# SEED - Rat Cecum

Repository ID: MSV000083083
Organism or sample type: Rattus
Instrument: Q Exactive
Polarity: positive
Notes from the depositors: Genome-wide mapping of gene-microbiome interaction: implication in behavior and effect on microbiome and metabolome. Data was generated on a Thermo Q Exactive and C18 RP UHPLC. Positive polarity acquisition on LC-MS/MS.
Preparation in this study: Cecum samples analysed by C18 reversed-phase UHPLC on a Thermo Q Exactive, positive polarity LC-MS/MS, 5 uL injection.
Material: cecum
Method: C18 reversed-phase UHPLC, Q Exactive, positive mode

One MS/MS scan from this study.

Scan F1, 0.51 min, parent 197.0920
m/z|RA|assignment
55.0547|4|C4H7+ (loss of C5H6N2O3)
69.0700|2|
70.0651|3|
80.0493|3|
84.0443|8|C4H6NO+ (loss of C5H7NO2)
84.0806|2|
86.0964|10|
96.0444|14|C5H6NO+ (loss of C4H7NO2)
97.0757|3|
101.0599|7|C5H9O2+ (loss of C4H4N2O)
109.0759|1|
110.0595|2|
110.0711|6|
121.0760|9|C7H9N2+ (loss of C2H4O3)
124.0751|1|
129.0655|3|
133.0760|17|C8H9N2+ (loss of CH2O2 + H2O)
137.0709|6|C7H9N2O+ (loss of C2H4O2)
139.0864|16|C7H11N2O+ (loss of C2H2O2)
149.0709|100|C8H9N2O+ (loss of CH4O2)
150.0744|5|
150.0908|2|
151.0863|8|C8H11N2O+ (loss of CH2O2)
161.0708|17|C9H9N2O+ (loss of 2 H2O)
167.0807|2|
178.0854|3|
179.0813|48|C9H11N2O2+ (loss of H2O)
179.1166|3|
197.0914|38|precursor

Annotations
F1 (197.0920): Composition C9H13N2O3+; not identified further.
